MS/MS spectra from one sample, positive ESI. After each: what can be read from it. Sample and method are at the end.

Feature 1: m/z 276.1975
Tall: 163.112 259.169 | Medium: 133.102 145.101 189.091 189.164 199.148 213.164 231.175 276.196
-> Tentative composition C17H26NO2+. It comes off at 57.0 min.
Fragment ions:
133.102 C10H13+
145.101 C11H13+
163.112 C11H15O+
189.091 C12H13O2+
189.164 C14H21+
199.148 C15H19+
213.164 C16H21+
231.175 C16H23O+
259.169 C17H23O2+
276.196 precursor

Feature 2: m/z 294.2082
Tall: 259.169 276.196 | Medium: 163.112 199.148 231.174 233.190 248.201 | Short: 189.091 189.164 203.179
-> The ion is C17H28NO3+. It comes off at 57.0 min.
Fragment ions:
163.112 C11H15O+
189.164 C14H21+
199.148 C15H19+
203.179 C15H23+
231.174 C16H23O+
233.190 C16H25O+
248.201 C16H26NO+
259.169 C17H23O2+
276.196 C17H26NO2+

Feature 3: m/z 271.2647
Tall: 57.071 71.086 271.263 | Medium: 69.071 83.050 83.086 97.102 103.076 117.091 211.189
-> Likely formula C17H34O2 ([M+H]+, ion C17H35O2+). Class: Fatty Acyls. It comes off at 57.0 min.
Possible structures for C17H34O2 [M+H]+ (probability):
Methyl hexadecanoate, CCCCCCCCCCCCCCCC(=O)OC 37%
not listed 63%
Fragment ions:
57.071 C4H9+
69.071 C5H9+
71.086 C5H11+
83.050 C5H7O+
83.086 C6H11+
97.102 C7H13+
103.076 C5H11O2+
117.091 C6H13O2+
271.263 precursor

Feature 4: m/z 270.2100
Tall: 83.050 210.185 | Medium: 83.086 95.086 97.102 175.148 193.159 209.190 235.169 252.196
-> The ion is C15H28NO3+. It comes off at 57.0 min.
Fragment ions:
83.050 C5H7O+
83.086 C6H11+
95.086 C7H11+
97.102 C7H13+
175.148 C13H19+
193.159 C13H21O+
209.190 C14H25O+
210.185 C13H24NO+
235.169 C15H23O2+
252.196 C15H26NO2+

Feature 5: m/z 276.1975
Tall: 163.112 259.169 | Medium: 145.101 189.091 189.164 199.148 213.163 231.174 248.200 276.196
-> Tentative composition C17H26NO2+. It comes off at 57.0 min.
Fragment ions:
145.101 C11H13+
163.112 C11H15O+
189.091 C12H13O2+
189.164 C14H21+
199.148 C15H19+
213.163 C16H21+
231.174 C16H23O+
248.200 C16H26NO+
259.169 C17H23O2+
276.196 precursor

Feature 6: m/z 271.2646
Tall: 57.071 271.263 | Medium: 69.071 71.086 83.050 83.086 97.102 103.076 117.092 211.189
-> Likely formula C17H34O2 ([M+H]+, ion C17H35O2+). Class: Fatty Acyls. It comes off at 57.1 min.
Possible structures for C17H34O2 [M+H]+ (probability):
Methyl hexadecanoate, CCCCCCCCCCCCCCCC(=O)OC 37%
not listed 63%
Fragment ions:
57.071 C4H9+
69.071 C5H9+
71.086 C5H11+
83.050 C5H7O+
83.086 C6H11+
97.102 C7H13+
103.076 C5H11O2+
117.092 C6H13O2+
271.263 precursor

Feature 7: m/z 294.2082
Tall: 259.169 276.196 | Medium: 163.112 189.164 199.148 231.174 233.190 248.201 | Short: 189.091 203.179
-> The ion is C17H28NO3+. It comes off at 57.1 min.
Fragment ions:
163.112 C11H15O+
189.164 C14H21+
199.148 C15H19+
203.179 C15H23+
231.174 C16H23O+
233.190 C16H25O+
248.201 C16H26NO+
259.169 C17H23O2+
276.196 C17H26NO2+

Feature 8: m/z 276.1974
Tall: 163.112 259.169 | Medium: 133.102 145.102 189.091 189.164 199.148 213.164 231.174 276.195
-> Tentative composition C17H26NO2+. It comes off at 57.1 min.
Fragment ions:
133.102 C10H13+
145.102 C11H13+
163.112 C11H15O+
189.091 C12H13O2+
189.164 C14H21+
199.148 C15H19+
213.164 C16H21+
231.174 C16H23O+
259.169 C17H23O2+
276.195 precursor

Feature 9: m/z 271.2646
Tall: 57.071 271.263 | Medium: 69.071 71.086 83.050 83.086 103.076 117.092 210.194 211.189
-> Likely formula C17H34O2 ([M+H]+, ion C17H35O2+). It comes off at 57.1 min.
Fragment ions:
57.071 C4H9+
69.071 C5H9+
71.086 C5H11+
83.050 C5H7O+
83.086 C6H11+
103.076 C5H11O2+
117.092 C6H13O2+
271.263 precursor

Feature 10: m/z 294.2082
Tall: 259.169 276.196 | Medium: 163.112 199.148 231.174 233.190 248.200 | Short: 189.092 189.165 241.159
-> The ion is C17H28NO3+. It comes off at 57.1 min.
Fragment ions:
163.112 C11H15O+
189.165 C14H21+
199.148 C15H19+
231.174 C16H23O+
233.190 C16H25O+
241.159 C17H21O+
248.200 C16H26NO+
259.169 C17H23O2+
276.196 C17H26NO2+

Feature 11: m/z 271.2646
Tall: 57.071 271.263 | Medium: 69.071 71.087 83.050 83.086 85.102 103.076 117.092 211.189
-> Likely formula C17H34O2 ([M+H]+, ion C17H35O2+). Class: Fatty Acyls. It comes off at 57.1 min.
Possible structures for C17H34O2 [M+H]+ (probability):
Methyl hexadecanoate, CCCCCCCCCCCCCCCC(=O)OC 37%
not listed 63%
Fragment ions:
57.071 C4H9+
69.071 C5H9+
71.087 C5H11+
83.050 C5H7O+
83.086 C6H11+
85.102 C6H13+
103.076 C5H11O2+
117.092 C6H13O2+
271.263 precursor

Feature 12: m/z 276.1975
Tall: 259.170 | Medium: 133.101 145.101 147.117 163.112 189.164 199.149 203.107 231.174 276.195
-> Tentative composition C17H26NO2+. It comes off at 57.1 min.
Fragment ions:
133.101 C10H13+
145.101 C11H13+
147.117 C11H15+
163.112 C11H15O+
189.164 C14H21+
199.149 C15H19+
203.107 C13H15O2+
231.174 C16H23O+
259.170 C17H23O2+
276.195 precursor

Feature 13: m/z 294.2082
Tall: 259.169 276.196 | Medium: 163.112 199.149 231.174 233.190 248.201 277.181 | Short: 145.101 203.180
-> The ion is C17H28NO3+. It comes off at 57.1 min.
Fragment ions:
145.101 C11H13+
163.112 C11H15O+
199.149 C15H19+
203.180 C15H23+
231.174 C16H23O+
233.190 C16H25O+
248.201 C16H26NO+
259.169 C17H23O2+
276.196 C17H26NO2+
277.181 C17H25O3+

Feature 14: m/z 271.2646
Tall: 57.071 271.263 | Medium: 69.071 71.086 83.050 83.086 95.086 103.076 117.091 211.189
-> Likely formula C17H34O2 ([M+H]+, ion C17H35O2+). Class: Fatty Acyls. It comes off at 57.1 min.
Possible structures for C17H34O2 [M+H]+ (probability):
Methyl hexadecanoate, CCCCCCCCCCCCCCCC(=O)OC 37%
not listed 63%
Fragment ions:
57.071 C4H9+
69.071 C5H9+
71.086 C5H11+
83.050 C5H7O+
83.086 C6H11+
95.086 C7H11+
103.076 C5H11O2+
117.091 C6H13O2+
271.263 precursor

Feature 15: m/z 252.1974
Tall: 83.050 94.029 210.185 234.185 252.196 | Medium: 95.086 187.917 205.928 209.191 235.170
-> The ion is C15H26NO2+. It comes off at 57.1 min.
Fragment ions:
83.050 C5H7O+
94.029 C5H4NO+
95.086 C7H11+
209.191 C14H25O+
210.185 C13H24NO+
234.185 C15H24NO+
235.170 C15H23O2+
252.196 precursor

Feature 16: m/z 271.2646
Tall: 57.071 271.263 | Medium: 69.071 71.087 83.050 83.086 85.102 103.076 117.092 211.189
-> Likely formula C17H34O2 ([M+H]+, ion C17H35O2+). Class: Fatty Acyls. It comes off at 57.1 min.
Possible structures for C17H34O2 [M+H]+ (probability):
Methyl hexadecanoate, CCCCCCCCCCCCCCCC(=O)OC 37%
not listed 63%
Fragment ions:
57.071 C4H9+
69.071 C5H9+
71.087 C5H11+
83.050 C5H7O+
83.086 C6H11+
85.102 C6H13+
103.076 C5H11O2+
117.092 C6H13O2+
271.263 precursor

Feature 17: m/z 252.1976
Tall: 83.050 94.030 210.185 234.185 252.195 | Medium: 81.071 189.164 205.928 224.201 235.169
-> The ion is C15H26NO2+. It comes off at 57.2 min.
Fragment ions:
81.071 C6H9+
83.050 C5H7O+
94.030 C5H4NO+
189.164 C14H21+
210.185 C13H24NO+
224.201 C14H26NO+
234.185 C15H24NO+
235.169 C15H23O2+
252.195 precursor

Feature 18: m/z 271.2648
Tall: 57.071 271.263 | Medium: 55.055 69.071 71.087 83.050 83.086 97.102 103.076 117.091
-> Likely formula C17H34O2 ([M+H]+, ion C17H35O2+). Class: Fatty Acyls. It comes off at 57.2 min.
Possible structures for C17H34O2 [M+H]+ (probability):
Methyl hexadecanoate, CCCCCCCCCCCCCCCC(=O)OC 37%
not listed 63%
Fragment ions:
55.055 C4H7+
57.071 C4H9+
69.071 C5H9+
71.087 C5H11+
83.050 C5H7O+
83.086 C6H11+
97.102 C7H13+
103.076 C5H11O2+
117.091 C6H13O2+
271.263 precursor

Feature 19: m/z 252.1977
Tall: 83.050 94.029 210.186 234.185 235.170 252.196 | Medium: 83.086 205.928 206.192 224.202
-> The ion is C15H26NO2+. It comes off at 57.2 min.
Fragment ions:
83.050 C5H7O+
83.086 C6H11+
94.029 C5H4NO+
206.192 C14H24N+
210.186 C13H24NO+
224.202 C14H26NO+
234.185 C15H24NO+
235.170 C15H23O2+
252.196 precursor

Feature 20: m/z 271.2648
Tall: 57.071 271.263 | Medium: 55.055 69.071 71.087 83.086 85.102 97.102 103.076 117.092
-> Likely formula C17H34O2 ([M+H]+, ion C17H35O2+). It comes off at 57.2 min.
Possible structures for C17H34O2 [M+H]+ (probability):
Methyl hexadecanoate, CCCCCCCCCCCCCCCC(=O)OC 37%
not listed 63%
Fragment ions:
55.055 C4H7+
57.071 C4H9+
69.071 C5H9+
71.087 C5H11+
83.086 C6H11+
85.102 C6H13+
97.102 C7H13+
103.076 C5H11O2+
117.092 C6H13O2+
271.263 precursor

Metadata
Source: Streptomyces coelicolor
Acquired on: Diones UltiMate 3000
Preparation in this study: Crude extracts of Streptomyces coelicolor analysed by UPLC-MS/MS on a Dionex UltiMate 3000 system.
Study: Streptomyces data August 2019
